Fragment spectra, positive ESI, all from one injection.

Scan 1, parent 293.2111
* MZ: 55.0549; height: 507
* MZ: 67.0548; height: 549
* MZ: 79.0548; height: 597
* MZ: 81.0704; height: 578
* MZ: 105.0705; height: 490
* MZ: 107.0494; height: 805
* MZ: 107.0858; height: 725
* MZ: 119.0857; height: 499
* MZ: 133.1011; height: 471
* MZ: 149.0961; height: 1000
[M+H-H2O]+ of FA 18:3;O2, C18H30O4; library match, given at the level the spectrum supports. Only the carbons, unsaturation and extra oxygens of the chain are known. Retention 5.7 min.
Peak formulas, by exact mass: 55.0549 C4H7+; 67.0548 C5H7+; 79.0548 C6H7+; 81.0704 C6H9+; 105.0705 C8H9+ (loss of C10H20O3); 107.0494 C7H7O+ (loss of C11H22O2); 107.0858 C8H11+ (loss of C10H18O3); 119.0857 C9H11+ (loss of C9H18O3); 133.1011 C10H13+ (loss of C8H16O3); 149.0961 C10H13O+ (loss of C8H16O2)

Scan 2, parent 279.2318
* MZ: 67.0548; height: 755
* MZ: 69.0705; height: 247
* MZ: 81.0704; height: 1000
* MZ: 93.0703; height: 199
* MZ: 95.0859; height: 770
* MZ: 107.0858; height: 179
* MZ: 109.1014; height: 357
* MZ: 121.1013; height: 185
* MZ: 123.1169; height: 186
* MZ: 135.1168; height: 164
FA 18:2;O, C18H32O3, [M+H-H2O]+ (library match). Retention 5.0 min.
Peak formulas, by exact mass: 67.0548 C5H7+; 69.0705 C5H9+; 81.0704 C6H9+ (loss of C12H22O2); 93.0703 C7H9+ (loss of C11H22O2); 95.0859 C7H11+ (loss of C11H20O2); 107.0858 C8H11+ (loss of C10H20O2); 109.1014 C8H13+ (loss of C10H18O2); 123.1169 C9H15+ (loss of C9H16O2); 135.1168 C10H15+ (loss of C8H16O2)

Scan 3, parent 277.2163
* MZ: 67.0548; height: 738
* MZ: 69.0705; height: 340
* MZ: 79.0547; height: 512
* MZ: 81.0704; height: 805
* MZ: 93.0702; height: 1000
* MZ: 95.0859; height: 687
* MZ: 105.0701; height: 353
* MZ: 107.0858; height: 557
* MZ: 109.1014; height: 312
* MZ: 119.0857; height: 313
FA 18:4, C18H28O2, [M+H]+ (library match). Retention 6.0 min.
Peak formulas, by exact mass: 67.0548 C5H7+; 69.0705 C5H9+; 79.0547 C6H7+ (loss of C12H22O2); 81.0704 C6H9+ (loss of C12H20O2); 93.0702 C7H9+ (loss of C11H20O2); 95.0859 C7H11+ (loss of C11H18O2); 105.0701 C8H9+ (loss of C10H20O2); 107.0858 C8H11+ (loss of C10H18O2); 109.1014 C8H13+ (loss of C10H16O2); 119.0857 C9H11+ (loss of C9H18O2)

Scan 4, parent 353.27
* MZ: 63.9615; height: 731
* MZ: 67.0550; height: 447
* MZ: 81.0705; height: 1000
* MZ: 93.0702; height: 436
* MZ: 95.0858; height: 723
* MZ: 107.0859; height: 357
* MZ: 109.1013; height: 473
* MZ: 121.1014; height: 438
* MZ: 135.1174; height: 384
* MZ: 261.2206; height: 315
C21H36O4, seen as [M+H]+: MG 18:3. Retention 5.8 min.
Peak formulas, by exact mass: 67.0550 C5H7+; 81.0705 C6H9+; 93.0702 C7H9+; 95.0858 C7H11+; 107.0859 C8H11+; 109.1013 C8H13+; 135.1174 C10H15+

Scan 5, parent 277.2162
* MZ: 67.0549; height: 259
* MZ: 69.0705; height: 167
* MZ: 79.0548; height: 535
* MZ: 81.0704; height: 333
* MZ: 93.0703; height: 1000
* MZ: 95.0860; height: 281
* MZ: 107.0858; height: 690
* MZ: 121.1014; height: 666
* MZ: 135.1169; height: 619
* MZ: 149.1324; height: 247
[M+H-H2O]+ of FA 18:3;O, C18H30O3; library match, given at the level the spectrum supports. The places of the oxygens and of any double bond are not determined. Retention 5.4 min.
Peak formulas, by exact mass: 67.0549 C5H7+; 69.0705 C5H9+; 79.0548 C6H7+ (loss of C12H22O2); 81.0704 C6H9+ (loss of C12H20O2); 93.0703 C7H9+ (loss of C11H20O2); 95.0860 C7H11+ (loss of C11H18O2); 107.0858 C8H11+ (loss of C10H18O2); 135.1169 C10H15+ (loss of C8H14O2); 149.1324 C11H17+ (loss of C7H12O2)

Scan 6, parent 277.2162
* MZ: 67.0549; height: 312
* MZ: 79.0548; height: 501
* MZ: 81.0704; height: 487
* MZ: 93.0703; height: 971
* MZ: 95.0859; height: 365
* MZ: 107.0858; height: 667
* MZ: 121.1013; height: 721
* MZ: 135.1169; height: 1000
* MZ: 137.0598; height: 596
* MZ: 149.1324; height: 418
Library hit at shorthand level: FA 18:3;O | C18H30O3 | [M+H-H2O]+. Retention 5.2 min.
Peak formulas, by exact mass: 67.0549 C5H7+; 79.0548 C6H7+ (loss of C12H22O2); 81.0704 C6H9+ (loss of C12H20O2); 93.0703 C7H9+ (loss of C11H20O2); 95.0859 C7H11+ (loss of C11H18O2); 107.0858 C8H11+ (loss of C10H18O2); 135.1169 C10H15+ (loss of C8H14O2); 137.0598 C8H9O2+ (loss of C10H20); 149.1324 C11H17+ (loss of C7H12O2)

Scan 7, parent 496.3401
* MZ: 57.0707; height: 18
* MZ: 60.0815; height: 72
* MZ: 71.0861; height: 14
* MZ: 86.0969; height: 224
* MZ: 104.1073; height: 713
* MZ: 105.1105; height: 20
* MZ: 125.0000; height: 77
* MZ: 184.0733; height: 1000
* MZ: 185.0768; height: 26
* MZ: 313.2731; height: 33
Lipid: LPC 16:0 (C24H50NO7P, [M+H]+). Retention 6.0 min.
Peak formulas, by exact mass: 60.0815 C3H10N+; 86.0969 C5H12N+; 104.1073 C5H14NO+; 125.0000 C2H6O4P+; 184.0733 C5H15NO4P+

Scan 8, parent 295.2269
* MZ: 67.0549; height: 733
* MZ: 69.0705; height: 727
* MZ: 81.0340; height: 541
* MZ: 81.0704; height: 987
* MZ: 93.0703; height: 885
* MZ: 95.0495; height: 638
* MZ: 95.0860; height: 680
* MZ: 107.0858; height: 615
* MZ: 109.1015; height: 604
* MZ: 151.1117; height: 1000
[M+H]+ of FA 18:3;O, C18H30O3; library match, given at the level the spectrum supports. The places of the oxygens and of any double bond are not determined. Retention 6.0 min.
Peak formulas, by exact mass: 67.0549 C5H7+; 69.0705 C5H9+; 81.0340 C5H5O+; 81.0704 C6H9+; 93.0703 C7H9+; 95.0495 C6H7O+; 95.0860 C7H11+; 107.0858 C8H11+ (loss of C10H20O3); 109.1015 C8H13+ (loss of C10H18O3); 151.1117 C10H15O+ (loss of C8H16O2)

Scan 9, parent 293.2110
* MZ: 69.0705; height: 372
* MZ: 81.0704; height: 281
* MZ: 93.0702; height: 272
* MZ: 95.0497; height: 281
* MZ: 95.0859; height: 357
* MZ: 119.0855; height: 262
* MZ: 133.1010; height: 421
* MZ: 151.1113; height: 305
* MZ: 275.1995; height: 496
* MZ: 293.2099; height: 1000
FA 18:2;O3, C18H32O5, [M+H-2H2O]+ (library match). The places of the oxygens and of any double bond are not determined. Retention 5.2 min.
Peak formulas, by exact mass: 69.0705 C5H9+; 81.0704 C6H9+; 93.0702 C7H9+; 95.0497 C6H7O+ (loss of C12H22O2); 95.0859 C7H11+ (loss of C11H18O3); 119.0855 C9H11+ (loss of C9H18O3); 133.1010 C10H13+ (loss of C8H16O3); 151.1113 C10H15O+ (loss of C8H14O2); 293.2099 C18H29O3+ (precursor)

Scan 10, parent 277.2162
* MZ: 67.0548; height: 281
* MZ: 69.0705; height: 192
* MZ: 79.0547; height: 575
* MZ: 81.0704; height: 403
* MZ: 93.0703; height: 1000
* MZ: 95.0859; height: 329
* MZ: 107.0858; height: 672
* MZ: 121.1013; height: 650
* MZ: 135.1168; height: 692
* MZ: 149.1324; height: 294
[M+H-H2O]+ of FA 18:3;O, C18H30O3; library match, given at the level the spectrum supports. Retention 5.4 min.
Peak formulas, by exact mass: 67.0548 C5H7+; 69.0705 C5H9+; 79.0547 C6H7+ (loss of C12H22O2); 81.0704 C6H9+ (loss of C12H20O2); 93.0703 C7H9+ (loss of C11H20O2); 95.0859 C7H11+ (loss of C11H18O2); 107.0858 C8H11+ (loss of C10H18O2); 135.1168 C10H15+ (loss of C8H14O2); 149.1324 C11H17+ (loss of C7H12O2)

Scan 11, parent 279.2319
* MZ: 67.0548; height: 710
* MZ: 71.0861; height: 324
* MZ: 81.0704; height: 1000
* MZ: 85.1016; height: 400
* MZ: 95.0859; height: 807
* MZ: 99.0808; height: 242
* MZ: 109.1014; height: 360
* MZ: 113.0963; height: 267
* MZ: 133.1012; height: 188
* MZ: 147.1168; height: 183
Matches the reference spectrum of FA 18:2;O: C18H32O3, ion [M+H-H2O]+. Retention 4.8 min.
Peak formulas, by exact mass: 67.0548 C5H7+; 71.0861 C5H11+; 81.0704 C6H9+ (loss of C12H22O2); 85.1016 C6H13+ (loss of C12H18O2); 95.0859 C7H11+ (loss of C11H20O2); 99.0808 C6H11O+ (loss of C12H20O); 109.1014 C8H13+ (loss of C10H18O2); 113.0963 C7H13O+ (loss of C11H18O); 133.1012 C10H13+ (loss of C8H18O2); 147.1168 C11H15+ (loss of C7H16O2)

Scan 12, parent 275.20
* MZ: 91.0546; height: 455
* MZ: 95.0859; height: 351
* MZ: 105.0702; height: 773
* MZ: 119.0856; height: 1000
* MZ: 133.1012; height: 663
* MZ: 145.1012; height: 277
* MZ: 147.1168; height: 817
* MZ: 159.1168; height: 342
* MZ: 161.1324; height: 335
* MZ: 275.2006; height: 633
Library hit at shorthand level: FA 18:4;O | C18H28O3 | [M+H-H2O]+. Retention 5.3 min.
Peak formulas, by exact mass: 91.0546 C7H7+ (loss of C11H20O2); 95.0859 C7H11+ (loss of C11H16O2); 105.0702 C8H9+ (loss of C10H18O2); 119.0856 C9H11+ (loss of C9H16O2); 133.1012 C10H13+ (loss of C8H14O2); 145.1012 C11H13+ (loss of C7H14O2); 147.1168 C11H15+ (loss of C7H12O2); 159.1168 C12H15+ (loss of C6H12O2); 161.1324 C12H17+ (loss of C6H10O2); 275.2006 C18H27O2+ (precursor)

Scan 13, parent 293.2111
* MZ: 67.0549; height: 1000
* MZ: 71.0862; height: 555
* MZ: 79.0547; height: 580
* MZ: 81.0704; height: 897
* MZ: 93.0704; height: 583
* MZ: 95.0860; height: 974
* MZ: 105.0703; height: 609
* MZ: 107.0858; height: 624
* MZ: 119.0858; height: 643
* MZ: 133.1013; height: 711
Lipid FA 18:3;O2 (C18H30O4, [M+H-H2O]+), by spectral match. Retention 5.6 min.
Peak formulas, by exact mass: 67.0549 C5H7+; 71.0862 C5H11+; 79.0547 C6H7+; 81.0704 C6H9+; 93.0704 C7H9+; 95.0860 C7H11+ (loss of C11H18O3); 105.0703 C8H9+ (loss of C10H20O3); 107.0858 C8H11+ (loss of C10H18O3); 119.0858 C9H11+ (loss of C9H18O3); 133.1013 C10H13+ (loss of C8H16O3)

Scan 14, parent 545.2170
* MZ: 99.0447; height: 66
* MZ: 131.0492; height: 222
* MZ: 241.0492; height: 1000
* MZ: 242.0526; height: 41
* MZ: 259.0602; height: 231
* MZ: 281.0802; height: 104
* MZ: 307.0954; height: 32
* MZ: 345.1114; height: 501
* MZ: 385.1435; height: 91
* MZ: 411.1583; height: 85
Unassigned. Retention 5.0 min.

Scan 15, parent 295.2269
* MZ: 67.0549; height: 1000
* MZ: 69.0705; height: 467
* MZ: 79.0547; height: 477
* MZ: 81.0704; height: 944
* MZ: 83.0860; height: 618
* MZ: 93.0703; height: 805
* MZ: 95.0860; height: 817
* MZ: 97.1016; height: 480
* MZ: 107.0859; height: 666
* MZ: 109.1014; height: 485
C18H30O3, seen as [M+H]+: FA 18:3;O. Retention 5.8 min.
Peak formulas, by exact mass: 67.0549 C5H7+; 69.0705 C5H9+; 79.0547 C6H7+; 81.0704 C6H9+; 83.0860 C6H11+; 93.0703 C7H9+; 95.0860 C7H11+; 97.1016 C7H13+ (loss of C11H18O3); 107.0859 C8H11+ (loss of C10H20O3); 109.1014 C8H13+ (loss of C10H18O3)

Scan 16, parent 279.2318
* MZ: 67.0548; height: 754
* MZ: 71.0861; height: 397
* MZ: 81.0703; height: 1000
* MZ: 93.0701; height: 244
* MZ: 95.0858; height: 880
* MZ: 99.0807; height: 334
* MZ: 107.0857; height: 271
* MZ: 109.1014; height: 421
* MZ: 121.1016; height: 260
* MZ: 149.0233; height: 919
C18H32O3, seen as [M+H-H2O]+: FA 18:2;O. The places of the oxygens and of any double bond are not determined. Retention 4.9 min.
Peak formulas, by exact mass: 67.0548 C5H7+; 71.0861 C5H11+; 81.0703 C6H9+ (loss of C12H22O2); 93.0701 C7H9+ (loss of C11H22O2); 95.0858 C7H11+ (loss of C11H20O2); 99.0807 C6H11O+ (loss of C12H20O); 107.0857 C8H11+ (loss of C10H20O2); 109.1014 C8H13+ (loss of C10H18O2)

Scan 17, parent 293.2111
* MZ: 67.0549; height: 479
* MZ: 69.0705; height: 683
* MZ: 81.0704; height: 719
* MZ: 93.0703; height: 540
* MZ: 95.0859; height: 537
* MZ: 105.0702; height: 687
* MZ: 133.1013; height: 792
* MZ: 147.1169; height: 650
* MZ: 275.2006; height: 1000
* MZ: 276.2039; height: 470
Lipid FA 18:2;O3 (C18H32O5, [M+H-2H2O]+), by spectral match. Only the carbons, unsaturation and extra oxygens of the chain are known. Retention 5.1 min.
Peak formulas, by exact mass: 67.0549 C5H7+; 69.0705 C5H9+; 81.0704 C6H9+; 93.0703 C7H9+; 95.0859 C7H11+ (loss of C11H18O3); 105.0702 C8H9+ (loss of C10H20O3); 133.1013 C10H13+ (loss of C8H16O3); 147.1169 C11H15+ (loss of C7H14O3); 275.2006 C18H27O2+ (loss of H2O)

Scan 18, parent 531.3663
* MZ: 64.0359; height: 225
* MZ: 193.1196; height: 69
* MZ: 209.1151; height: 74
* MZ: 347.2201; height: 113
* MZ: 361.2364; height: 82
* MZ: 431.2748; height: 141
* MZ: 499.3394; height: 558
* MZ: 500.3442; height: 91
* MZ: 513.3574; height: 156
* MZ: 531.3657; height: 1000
Not annotated. Retention 5.8 min.

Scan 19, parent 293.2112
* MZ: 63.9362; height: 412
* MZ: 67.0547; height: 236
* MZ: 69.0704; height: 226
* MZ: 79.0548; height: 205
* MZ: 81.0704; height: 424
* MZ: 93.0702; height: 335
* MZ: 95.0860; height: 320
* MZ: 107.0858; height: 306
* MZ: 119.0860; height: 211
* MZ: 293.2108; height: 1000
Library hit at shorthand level: FA 18:2;O3 | C18H32O5 | [M+H-2H2O]+. The places of the oxygens and of any double bond are not determined. Retention 5.4 min.
Peak formulas, by exact mass: 67.0547 C5H7+; 69.0704 C5H9+; 79.0548 C6H7+; 81.0704 C6H9+; 93.0702 C7H9+; 95.0860 C7H11+ (loss of C11H18O3); 107.0858 C8H11+ (loss of C10H18O3); 119.0860 C9H11+ (loss of C9H18O3); 293.2108 C18H29O3+ (precursor)

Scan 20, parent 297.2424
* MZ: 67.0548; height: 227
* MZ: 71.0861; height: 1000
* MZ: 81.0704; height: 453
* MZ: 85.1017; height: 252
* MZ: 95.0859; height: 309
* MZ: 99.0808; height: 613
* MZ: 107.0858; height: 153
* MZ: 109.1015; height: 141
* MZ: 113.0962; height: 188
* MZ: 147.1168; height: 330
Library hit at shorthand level: FA 18:1;O2 | C18H34O4 | [M+H-H2O]+. Retention 4.8 min.
Peak formulas, by exact mass: 67.0548 C5H7+; 71.0861 C5H11+; 81.0704 C6H9+; 85.1017 C6H13+; 95.0859 C7H11+; 99.0808 C6H11O+ (loss of C12H22O2); 107.0858 C8H11+ (loss of C10H22O3); 109.1015 C8H13+ (loss of C10H20O3); 113.0962 C7H13O+ (loss of C11H20O2); 147.1168 C11H15+ (loss of C7H18O3)

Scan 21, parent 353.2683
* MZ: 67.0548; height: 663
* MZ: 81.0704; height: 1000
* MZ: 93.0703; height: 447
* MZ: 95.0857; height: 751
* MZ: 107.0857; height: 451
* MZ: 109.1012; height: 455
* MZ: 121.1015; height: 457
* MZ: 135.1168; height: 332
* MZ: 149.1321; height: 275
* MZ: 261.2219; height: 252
[M+H]+ of MG 18:3, C21H36O4; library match, given at the level the spectrum supports. Retention 5.6 min.
Peak formulas, by exact mass: 67.0548 C5H7+; 81.0704 C6H9+; 93.0703 C7H9+; 95.0857 C7H11+; 107.0857 C8H11+; 109.1012 C8H13+; 135.1168 C10H15+; 149.1321 C11H17+; 261.2219 C18H29O+ (loss of C3H8O3)

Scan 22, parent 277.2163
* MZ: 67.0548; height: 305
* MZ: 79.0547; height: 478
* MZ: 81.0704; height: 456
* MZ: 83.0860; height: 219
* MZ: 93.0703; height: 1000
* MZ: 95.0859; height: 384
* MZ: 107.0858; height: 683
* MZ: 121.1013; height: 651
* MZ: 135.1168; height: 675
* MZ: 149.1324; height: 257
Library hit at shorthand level: FA 18:3;O | C18H30O3 | [M+H-H2O]+. Retention 6.2 min.
Peak formulas, by exact mass: 67.0548 C5H7+; 79.0547 C6H7+ (loss of C12H22O2); 81.0704 C6H9+ (loss of C12H20O2); 83.0860 C6H11+ (loss of C12H18O2); 93.0703 C7H9+ (loss of C11H20O2); 95.0859 C7H11+ (loss of C11H18O2); 107.0858 C8H11+ (loss of C10H18O2); 135.1168 C10H15+ (loss of C8H14O2); 149.1324 C11H17+ (loss of C7H12O2)

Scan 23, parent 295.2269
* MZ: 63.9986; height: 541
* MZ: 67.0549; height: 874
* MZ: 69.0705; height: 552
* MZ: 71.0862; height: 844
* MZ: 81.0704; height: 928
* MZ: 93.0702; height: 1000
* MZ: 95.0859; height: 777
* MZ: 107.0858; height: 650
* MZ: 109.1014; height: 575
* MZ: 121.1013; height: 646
[M+H]+ of FA 18:3;O, C18H30O3; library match, given at the level the spectrum supports. Retention 5.9 min.
Peak formulas, by exact mass: 67.0549 C5H7+; 69.0705 C5H9+; 71.0862 C5H11+; 81.0704 C6H9+; 93.0702 C7H9+; 95.0859 C7H11+; 107.0858 C8H11+ (loss of C10H20O3); 109.1014 C8H13+ (loss of C10H18O3)

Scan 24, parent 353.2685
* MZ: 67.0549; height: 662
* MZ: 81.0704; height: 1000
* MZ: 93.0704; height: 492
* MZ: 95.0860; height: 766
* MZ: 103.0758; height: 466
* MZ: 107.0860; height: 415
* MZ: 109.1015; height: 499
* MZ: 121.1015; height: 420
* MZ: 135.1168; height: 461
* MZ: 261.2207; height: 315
MG 18:3, C21H36O4, [M+H]+ (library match). Retention 5.1 min.
Peak formulas, by exact mass: 67.0549 C5H7+; 81.0704 C6H9+; 93.0704 C7H9+; 95.0860 C7H11+; 107.0860 C8H11+; 109.1015 C8H13+; 135.1168 C10H15+

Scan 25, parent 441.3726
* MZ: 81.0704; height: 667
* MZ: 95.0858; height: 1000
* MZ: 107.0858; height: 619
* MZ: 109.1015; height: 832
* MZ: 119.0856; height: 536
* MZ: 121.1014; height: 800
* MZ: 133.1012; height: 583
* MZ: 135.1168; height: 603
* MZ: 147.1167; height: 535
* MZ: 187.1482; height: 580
[M+H-2H2O]+ of Protopanaxatriol (C30H52O4); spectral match. CC(O)(CCC=C(C)C)C1CCC2(C)C1C(O)CC1C3(C)CCC(O)C(C)(C)C3C(O)CC12C. Retention 6.2 min.
Peak formulas, by exact mass: 81.0704 C6H9+; 95.0858 C7H11+; 107.0858 C8H11+; 109.1015 C8H13+; 119.0856 C9H11+; 133.1012 C10H13+; 135.1168 C10H15+; 147.1167 C11H15+; 187.1482 C14H19+

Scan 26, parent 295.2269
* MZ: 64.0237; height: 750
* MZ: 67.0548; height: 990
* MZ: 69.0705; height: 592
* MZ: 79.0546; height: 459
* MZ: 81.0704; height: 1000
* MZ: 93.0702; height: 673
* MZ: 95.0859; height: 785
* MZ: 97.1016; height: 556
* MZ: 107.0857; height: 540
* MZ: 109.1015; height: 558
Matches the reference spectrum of FA 18:3;O: C18H30O3, ion [M+H]+. Retention 4.9 min.
Peak formulas, by exact mass: 67.0548 C5H7+; 69.0705 C5H9+; 79.0546 C6H7+; 81.0704 C6H9+; 93.0702 C7H9+; 95.0859 C7H11+; 97.1016 C7H13+ (loss of C11H18O3); 107.0857 C8H11+ (loss of C10H20O3); 109.1015 C8H13+ (loss of C10H18O3)

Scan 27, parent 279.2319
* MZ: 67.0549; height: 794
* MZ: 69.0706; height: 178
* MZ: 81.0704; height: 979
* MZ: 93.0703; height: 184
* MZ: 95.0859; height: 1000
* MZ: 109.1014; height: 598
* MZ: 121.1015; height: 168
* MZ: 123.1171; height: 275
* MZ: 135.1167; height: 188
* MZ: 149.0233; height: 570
[M+H-H2O]+ of FA 18:2;O, C18H32O3; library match, given at the level the spectrum supports. Retention 5.5 min.
Peak formulas, by exact mass: 67.0549 C5H7+; 69.0706 C5H9+; 81.0704 C6H9+ (loss of C12H22O2); 93.0703 C7H9+ (loss of C11H22O2); 95.0859 C7H11+ (loss of C11H20O2); 109.1014 C8H13+ (loss of C10H18O2); 123.1171 C9H15+ (loss of C9H16O2); 135.1167 C10H15+ (loss of C8H16O2)

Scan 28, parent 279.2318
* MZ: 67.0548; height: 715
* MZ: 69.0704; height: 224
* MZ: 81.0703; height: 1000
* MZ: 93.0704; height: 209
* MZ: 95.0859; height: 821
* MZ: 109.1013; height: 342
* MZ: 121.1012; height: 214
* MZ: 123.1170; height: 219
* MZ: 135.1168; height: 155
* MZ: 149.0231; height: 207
FA 18:2;O, C18H32O3, [M+H-H2O]+ (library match). Only the carbons, unsaturation and extra oxygens of the chain are known. Retention 5.5 min.
Peak formulas, by exact mass: 67.0548 C5H7+; 69.0704 C5H9+; 81.0703 C6H9+ (loss of C12H22O2); 93.0704 C7H9+ (loss of C11H22O2); 95.0859 C7H11+ (loss of C11H20O2); 109.1013 C8H13+ (loss of C10H18O2); 123.1170 C9H15+ (loss of C9H16O2); 135.1168 C10H15+ (loss of C8H16O2)

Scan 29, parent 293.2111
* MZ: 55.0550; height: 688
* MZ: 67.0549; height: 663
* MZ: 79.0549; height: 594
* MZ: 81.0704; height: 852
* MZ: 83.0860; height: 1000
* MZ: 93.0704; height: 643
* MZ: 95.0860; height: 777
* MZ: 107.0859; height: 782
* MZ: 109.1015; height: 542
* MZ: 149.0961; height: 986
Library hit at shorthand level: FA 18:3;O2 | C18H30O4 | [M+H-H2O]+. Retention 5.5 min.
Peak formulas, by exact mass: 55.0550 C4H7+; 67.0549 C5H7+; 79.0549 C6H7+; 81.0704 C6H9+; 83.0860 C6H11+; 93.0704 C7H9+; 95.0860 C7H11+ (loss of C11H18O3); 107.0859 C8H11+ (loss of C10H18O3); 109.1015 C8H13+ (loss of C10H16O3); 149.0961 C10H13O+ (loss of C8H16O2)

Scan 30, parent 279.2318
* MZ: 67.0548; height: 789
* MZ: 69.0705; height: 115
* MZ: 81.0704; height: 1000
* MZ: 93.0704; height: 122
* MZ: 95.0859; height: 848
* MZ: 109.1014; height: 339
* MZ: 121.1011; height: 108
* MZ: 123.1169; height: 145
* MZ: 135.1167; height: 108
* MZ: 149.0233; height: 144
Lipid FA 18:2;O (C18H32O3, [M+H-H2O]+), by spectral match. Only the carbons, unsaturation and extra oxygens of the chain are known. Retention 5.7 min.
Peak formulas, by exact mass: 67.0548 C5H7+; 69.0705 C5H9+; 81.0704 C6H9+ (loss of C12H22O2); 93.0704 C7H9+ (loss of C11H22O2); 95.0859 C7H11+ (loss of C11H20O2); 109.1014 C8H13+ (loss of C10H18O2); 123.1169 C9H15+ (loss of C9H16O2); 135.1167 C10H15+ (loss of C8H16O2)

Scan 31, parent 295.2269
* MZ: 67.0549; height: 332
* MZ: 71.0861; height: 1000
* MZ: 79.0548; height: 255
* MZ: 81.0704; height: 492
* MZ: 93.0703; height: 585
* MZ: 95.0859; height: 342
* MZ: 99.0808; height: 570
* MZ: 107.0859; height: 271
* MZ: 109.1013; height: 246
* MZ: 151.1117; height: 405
C18H30O3, seen as [M+H]+: FA 18:3;O. Retention 5.9 min.
Peak formulas, by exact mass: 67.0549 C5H7+; 71.0861 C5H11+; 79.0548 C6H7+; 81.0704 C6H9+; 93.0703 C7H9+; 95.0859 C7H11+; 99.0808 C6H11O+ (loss of C12H20O2); 107.0859 C8H11+ (loss of C10H20O3); 109.1013 C8H13+ (loss of C10H18O3); 151.1117 C10H15O+ (loss of C8H16O2)

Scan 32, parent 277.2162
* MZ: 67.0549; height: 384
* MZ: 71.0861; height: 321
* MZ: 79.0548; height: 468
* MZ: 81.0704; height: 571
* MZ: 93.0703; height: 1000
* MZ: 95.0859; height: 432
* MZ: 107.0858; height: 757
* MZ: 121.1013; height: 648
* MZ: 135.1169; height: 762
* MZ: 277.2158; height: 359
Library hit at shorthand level: FA 18:4 | C18H28O2 | [M+H]+. Retention 5.8 min.
Peak formulas, by exact mass: 67.0549 C5H7+; 71.0861 C5H11+; 79.0548 C6H7+ (loss of C12H22O2); 81.0704 C6H9+ (loss of C12H20O2); 93.0703 C7H9+ (loss of C11H20O2); 95.0859 C7H11+ (loss of C11H18O2); 107.0858 C8H11+ (loss of C10H18O2); 135.1169 C10H15+ (loss of C8H14O2); 277.2158 C18H29O2+ (precursor)

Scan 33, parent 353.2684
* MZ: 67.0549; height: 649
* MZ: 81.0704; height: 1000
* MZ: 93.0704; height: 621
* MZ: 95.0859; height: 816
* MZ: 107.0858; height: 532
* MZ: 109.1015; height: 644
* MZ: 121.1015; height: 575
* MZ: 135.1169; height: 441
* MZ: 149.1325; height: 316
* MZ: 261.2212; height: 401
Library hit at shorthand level: MG 18:3 | C21H36O4 | [M+H]+. Retention 5.3 min.
Peak formulas, by exact mass: 67.0549 C5H7+; 81.0704 C6H9+; 93.0704 C7H9+; 95.0859 C7H11+; 107.0858 C8H11+; 109.1015 C8H13+; 135.1169 C10H15+; 149.1325 C11H17+; 261.2212 C18H29O+ (loss of C3H8O3)

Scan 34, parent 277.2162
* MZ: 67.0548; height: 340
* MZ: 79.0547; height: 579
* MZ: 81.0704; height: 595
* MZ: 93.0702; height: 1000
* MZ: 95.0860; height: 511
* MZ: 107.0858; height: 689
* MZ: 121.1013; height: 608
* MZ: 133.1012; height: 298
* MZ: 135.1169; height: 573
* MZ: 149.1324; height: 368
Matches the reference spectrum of FA 18:3;O: C18H30O3, ion [M+H-H2O]+. Retention 5.2 min.
Peak formulas, by exact mass: 67.0548 C5H7+; 79.0547 C6H7+ (loss of C12H22O2); 81.0704 C6H9+ (loss of C12H20O2); 93.0702 C7H9+ (loss of C11H20O2); 95.0860 C7H11+ (loss of C11H18O2); 107.0858 C8H11+ (loss of C10H18O2); 133.1012 C10H13+ (loss of C8H16O2); 135.1169 C10H15+ (loss of C8H14O2); 149.1324 C11H17+ (loss of C7H12O2)

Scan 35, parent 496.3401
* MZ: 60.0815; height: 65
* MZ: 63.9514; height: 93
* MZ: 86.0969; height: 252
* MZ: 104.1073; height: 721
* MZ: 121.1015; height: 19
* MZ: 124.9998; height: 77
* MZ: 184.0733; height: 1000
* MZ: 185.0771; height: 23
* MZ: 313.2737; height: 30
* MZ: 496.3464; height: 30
Fragments are those of a lysophosphatidylcholine. Mass fits LPC 16:0, C24H50NO7P, as [M+H]+. The spectrum gives chain length, not branching or attachment site. Retention 6.1 min.
Peak formulas, by exact mass: 60.0815 C3H10N+; 86.0969 C5H12N+; 104.1073 C5H14NO+; 124.9998 C2H6O4P+; 184.0733 C5H15NO4P+; 496.3464 C24H51NO7P+ (precursor)

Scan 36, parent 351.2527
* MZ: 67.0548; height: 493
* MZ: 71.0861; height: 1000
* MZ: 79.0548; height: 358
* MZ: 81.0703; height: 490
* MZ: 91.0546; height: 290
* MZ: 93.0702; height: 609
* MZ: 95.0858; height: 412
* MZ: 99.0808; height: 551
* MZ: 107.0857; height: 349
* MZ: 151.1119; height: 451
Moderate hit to 10-Gingerol, CCCCCCCCCC(O)CC(=O)CCc1ccc(O)c(OC)c1; C21H34O4 as [M+H]+. The formula is firmer than the structure. The spectrum does not place double bonds or branches. Retention 5.5 min.
Peak formulas, by exact mass: 67.0548 C5H7+; 71.0861 C5H11+; 79.0548 C6H7+; 81.0703 C6H9+; 91.0546 C7H7+; 93.0702 C7H9+; 95.0858 C7H11+; 107.0857 C8H11+

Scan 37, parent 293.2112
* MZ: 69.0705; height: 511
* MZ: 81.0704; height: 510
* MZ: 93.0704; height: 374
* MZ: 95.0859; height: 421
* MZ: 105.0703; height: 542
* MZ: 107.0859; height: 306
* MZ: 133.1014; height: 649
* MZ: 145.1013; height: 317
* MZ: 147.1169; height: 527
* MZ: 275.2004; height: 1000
[M+H-2H2O]+ of FA 18:2;O3, C18H32O5; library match, given at the level the spectrum supports. The places of the oxygens and of any double bond are not determined. Retention 5.1 min.
Peak formulas, by exact mass: 69.0705 C5H9+; 81.0704 C6H9+; 93.0704 C7H9+; 95.0859 C7H11+ (loss of C11H18O3); 105.0703 C8H9+ (loss of C10H20O3); 107.0859 C8H11+ (loss of C10H18O3); 133.1014 C10H13+ (loss of C8H16O3); 145.1013 C11H13+ (loss of C7H16O3); 147.1169 C11H15+ (loss of C7H14O3); 275.2004 C18H27O2+ (loss of H2O)

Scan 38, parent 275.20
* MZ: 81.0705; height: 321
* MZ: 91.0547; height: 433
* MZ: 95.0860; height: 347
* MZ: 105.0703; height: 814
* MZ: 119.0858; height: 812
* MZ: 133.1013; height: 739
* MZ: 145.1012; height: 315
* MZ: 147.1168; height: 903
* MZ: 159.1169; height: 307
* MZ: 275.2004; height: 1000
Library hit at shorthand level: FA 18:4;O | C18H28O3 | [M+H-H2O]+. Retention 5.9 min.
Peak formulas, by exact mass: 81.0705 C6H9+ (loss of C12H18O2); 91.0547 C7H7+ (loss of C11H20O2); 95.0860 C7H11+ (loss of C11H16O2); 105.0703 C8H9+ (loss of C10H18O2); 119.0858 C9H11+ (loss of C9H16O2); 133.1013 C10H13+ (loss of C8H14O2); 145.1012 C11H13+ (loss of C7H14O2); 147.1168 C11H15+ (loss of C7H12O2); 159.1169 C12H15+ (loss of C6H12O2); 275.2004 C18H27O2+ (precursor)

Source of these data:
Organism or sample type: Euphorbiaceae
Instrument: Q-Exactive Plus
Preparation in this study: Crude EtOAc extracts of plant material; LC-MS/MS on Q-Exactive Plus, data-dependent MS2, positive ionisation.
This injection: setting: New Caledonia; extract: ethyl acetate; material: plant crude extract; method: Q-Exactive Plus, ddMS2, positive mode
Title: New Caledonian Euphorbiaceae part2
